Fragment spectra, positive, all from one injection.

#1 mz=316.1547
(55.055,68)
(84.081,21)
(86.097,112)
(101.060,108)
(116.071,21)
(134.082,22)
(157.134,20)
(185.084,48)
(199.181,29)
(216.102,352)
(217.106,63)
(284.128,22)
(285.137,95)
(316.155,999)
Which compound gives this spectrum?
Composition C18H22NO4+; not identified further. Confidence 0.99. RT 1.6 min.
Peak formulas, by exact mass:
- 55.055 = C4H7+
- 84.081 = C5H10N+
- 86.097 = C5H12N+
- 101.060 = C5H9O2+
- 116.071 = C5H10NO2+
- 134.082 = C5H12NO3+
- 185.084 = C12H11NO+•
- 216.102 = C13H14NO2+
- 284.128 = C17H18NO3+ (CH4O lost)
- 285.137 = C17H19NO3+•
- 316.155 = C18H22NO4+ precursor

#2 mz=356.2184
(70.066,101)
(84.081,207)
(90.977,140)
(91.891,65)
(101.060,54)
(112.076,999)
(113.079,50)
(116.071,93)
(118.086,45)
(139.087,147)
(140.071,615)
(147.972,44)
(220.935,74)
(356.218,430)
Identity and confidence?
Ion C17H30N3O5+, likely [M+H]+ of C17H29N3O5; structure open. Confidence 0.97. RT 1.9 min.
Peak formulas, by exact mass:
- 70.066 = C4H8N+
- 84.081 = C5H10N+
- 101.060 = C5H9O2+
- 112.076 = C6H10NO+
- 116.071 = C5H10NO2+
- 118.086 = C5H12NO2+
- 139.087 = C7H11N2O+
- 140.071 = C7H10NO2+
- 356.218 = C17H30N3O5+ precursor

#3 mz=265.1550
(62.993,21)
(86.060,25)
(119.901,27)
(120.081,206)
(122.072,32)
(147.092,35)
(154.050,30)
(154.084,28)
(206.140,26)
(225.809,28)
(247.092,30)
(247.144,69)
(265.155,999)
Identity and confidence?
Composition C14H21N2O3+; not identified further. Confidence 0.96. RT 1.7 min.
Peak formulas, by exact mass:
- 86.060 = C4H8NO+
- 120.081 = C8H10N+
- 147.092 = C9H11N2+
- 154.050 = C7H8NO3+
- 247.144 = C14H19N2O2+ (H2O lost)
- 265.155 = C14H21N2O3+ precursor

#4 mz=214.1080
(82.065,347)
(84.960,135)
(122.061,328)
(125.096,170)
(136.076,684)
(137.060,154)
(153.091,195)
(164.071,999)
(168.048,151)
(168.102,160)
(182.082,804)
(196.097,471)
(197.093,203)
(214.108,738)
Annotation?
Ion C10H16NO4+, likely [M+H]+ of C10H15NO4; structure open. Confidence 0.95. RT 1.9 min.
Peak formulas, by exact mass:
- 82.065 = C5H8N+
- 122.061 = C7H8NO+ (C3H8O3 lost)
- 125.096 = C8H13O+ (C2H3NO3 lost)
- 136.076 = C8H10NO+ (C2H6O3 lost)
- 137.060 = C8H9O2+ (C2H7NO2 lost)
- 153.091 = C9H13O2+ (CH3NO2 lost)
- 164.071 = C9H10NO2+ (CH6O2 lost)
- 168.102 = C9H14NO2+ (CH2O2 lost)
- 182.082 = C9H12NO3+ (CH4O lost)
- 196.097 = C10H14NO3+ (H2O lost)
- 214.108 = C10H16NO4+ precursor

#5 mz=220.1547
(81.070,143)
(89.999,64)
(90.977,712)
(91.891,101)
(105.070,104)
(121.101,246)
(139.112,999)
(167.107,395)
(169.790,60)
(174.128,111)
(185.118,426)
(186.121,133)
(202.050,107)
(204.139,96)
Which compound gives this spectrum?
Composition C10H22NO4+; not identified further. Confidence 1.00. RT 1.8 min.
Peak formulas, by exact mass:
- 81.070 = C6H9+
- 105.070 = C8H9+
- 121.101 = C9H13+ (CH9NO4 lost)
- 139.112 = C9H15O+ (CH7NO3 lost)
- 167.107 = C10H15O2+ (2 H2O + NH3 lost)
- 185.118 = C10H17O3+ (H2O + NH3 lost)

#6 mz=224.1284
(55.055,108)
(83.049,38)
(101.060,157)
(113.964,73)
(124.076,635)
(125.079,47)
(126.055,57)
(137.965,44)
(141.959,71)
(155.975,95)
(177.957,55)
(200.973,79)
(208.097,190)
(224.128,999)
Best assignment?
Composition C12H18NO3+; not identified further. Confidence 0.99. RT 1.7 min.
Peak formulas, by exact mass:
- 55.055 = C4H7+
- 83.049 = C5H7O+
- 101.060 = C5H9O2+
- 124.076 = C7H10NO+
- 126.055 = C6H8NO2+ (C6H10O lost)
- 208.097 = C11H14NO3+ (CH4 lost)
- 224.128 = C12H18NO3+ precursor

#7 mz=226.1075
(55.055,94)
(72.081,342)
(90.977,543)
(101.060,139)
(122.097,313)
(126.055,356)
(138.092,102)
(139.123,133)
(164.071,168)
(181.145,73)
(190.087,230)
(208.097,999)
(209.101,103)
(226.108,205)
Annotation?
Ion C11H16NO4+, likely [M+H]+ of C11H15NO4; structure open. Confidence 0.93. RT 1.6 min.
Peak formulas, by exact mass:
- 55.055 = C4H7+
- 72.081 = C4H10N+
- 101.060 = C5H9O2+
- 122.097 = C8H12N+
- 126.055 = C6H8NO2+
- 138.092 = C8H12NO+ (C3H4O3 lost)
- 164.071 = C9H10NO2+ (C2H6O2 lost)
- 190.087 = C11H12NO2+ (2 H2O lost)
- 208.097 = C11H14NO3+ (H2O lost)
- 226.108 = C11H16NO4+ precursor

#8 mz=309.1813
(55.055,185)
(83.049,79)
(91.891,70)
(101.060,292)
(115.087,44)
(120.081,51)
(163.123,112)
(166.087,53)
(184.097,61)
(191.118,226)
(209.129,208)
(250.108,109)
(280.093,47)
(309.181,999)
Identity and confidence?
Composition C16H25N2O4+; not identified further. Confidence 0.98. RT 1.8 min.
Peak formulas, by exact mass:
- 55.055 = C4H7+
- 83.049 = C5H7O+
- 101.060 = C5H9O2+
- 115.087 = C5H11N2O+
- 120.081 = C8H10N+
- 163.123 = C10H15N2+
- 166.087 = C9H12NO2+
- 184.097 = C9H14NO3+
- 191.118 = C11H15N2O+
- 209.129 = C11H17N2O2+
- 250.108 = C13H16NO4+ (C3H9N lost)
- 309.181 = C16H25N2O4+ precursor

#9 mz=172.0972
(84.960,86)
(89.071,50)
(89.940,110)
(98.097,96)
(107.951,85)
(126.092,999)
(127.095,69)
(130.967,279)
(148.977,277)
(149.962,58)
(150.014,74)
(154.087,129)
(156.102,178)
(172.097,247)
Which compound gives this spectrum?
Ion C8H14NO3+, likely [M+H]+ of C8H13NO3; structure open. Confidence 0.93. RT 1.7 min.
Peak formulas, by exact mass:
- 98.097 = C6H12N+ (C2H2O3 lost)
- 126.092 = C7H12NO+ (CH2O2 lost)
- 154.087 = C8H12NO2+ (H2O lost)
- 172.097 = C8H14NO3+ precursor

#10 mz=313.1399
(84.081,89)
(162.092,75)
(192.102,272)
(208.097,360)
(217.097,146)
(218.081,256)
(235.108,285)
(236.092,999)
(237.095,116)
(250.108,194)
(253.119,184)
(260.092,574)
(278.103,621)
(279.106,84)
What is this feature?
Ion C14H21N2O6+, likely [M+H]+ of C14H20N2O6; structure open. Confidence 0.84. RT 1.6 min.
Peak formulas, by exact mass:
- 84.081 = C5H10N+
- 162.092 = C10H12NO+
- 192.102 = C11H14NO2+
- 208.097 = C11H14NO3+
- 217.097 = C12H13N2O2+ (C2H8O4 lost)
- 218.081 = C12H12NO3+ (C2H9NO3 lost)
- 235.108 = C12H15N2O3+ (C2H6O3 lost)
- 236.092 = C12H14NO4+ (C2H7NO2 lost)
- 250.108 = C13H16NO4+ (CH5NO2 lost)
- 253.119 = C12H17N2O4+ (C2H4O2 lost)
- 260.092 = C14H14NO4+ (2 H2O + NH3 lost)
- 278.103 = C14H16NO5+ (H2O + NH3 lost)

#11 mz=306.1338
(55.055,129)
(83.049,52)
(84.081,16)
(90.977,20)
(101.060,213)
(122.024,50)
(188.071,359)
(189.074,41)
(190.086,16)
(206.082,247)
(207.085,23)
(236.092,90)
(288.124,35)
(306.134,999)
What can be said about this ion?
Ion formula probably C16H20NO5+. Confidence 0.74. RT 1.7 min.
Peak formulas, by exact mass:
- 55.055 = C4H7+
- 83.049 = C5H7O+
- 84.081 = C5H10N+
- 101.060 = C5H9O2+
- 122.024 = C6H4NO2+
- 188.071 = C11H10NO2+
- 190.086 = C11H12NO2+
- 206.082 = C11H12NO3+
- 236.092 = C12H14NO4+ (C4H6O lost)
- 288.124 = C16H18NO4+ (H2O lost)
- 306.134 = C16H20NO5+ precursor

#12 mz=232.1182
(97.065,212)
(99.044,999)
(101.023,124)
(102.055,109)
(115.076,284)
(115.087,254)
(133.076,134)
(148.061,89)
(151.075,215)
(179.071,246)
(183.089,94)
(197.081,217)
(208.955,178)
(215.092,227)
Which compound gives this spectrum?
Ion C10H18NO5+, likely [M+NH4]+ of C10H14O5; structure open. Confidence 0.95. RT 1.7 min.
Peak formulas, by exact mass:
- 97.065 = C6H9O+
- 99.044 = C5H7O2+
- 101.023 = C4H5O3+
- 115.076 = C6H11O2+
- 151.075 = C9H11O2+ (CH7NO3 lost)
- 179.071 = C10H11O3+ (2 H2O + NH3 lost)
- 197.081 = C10H13O4+ (H2O + NH3 lost)
- 215.092 = C10H15O5+ (NH3 lost)
Possible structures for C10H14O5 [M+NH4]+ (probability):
- 5-(2-methyl-5-oxooxolan-2-yl)-4-oxopentanoic acid, CC1(CC(=O)CCC(=O)O)CCC(=O)O1: 0.20
- O=C1CCC(=O)OC2(O)CCCCC2O1: 0.12
- CC1OC(=O)CCC(=O)CC(O)C2OC12: 0.05
- CC(=O)CCC(=O)CC(=O)CCC(=O)O (in silico): 0.04
- CC12CCCC(CCC(=O)O)(O1)C(=O)O2: 0.03
- not listed: 0.56

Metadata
Species: Homo sapiens
Instrument: Q Exactive
Study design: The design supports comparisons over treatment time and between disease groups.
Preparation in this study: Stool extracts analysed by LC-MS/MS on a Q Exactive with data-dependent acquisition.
Time: week 2
Material: feces
Clinical group: inflammatory bowel disease
Title: Untargeted Metabolomics Samples UCSD
Tags: untargeted metabolomics, LCMS
Accession: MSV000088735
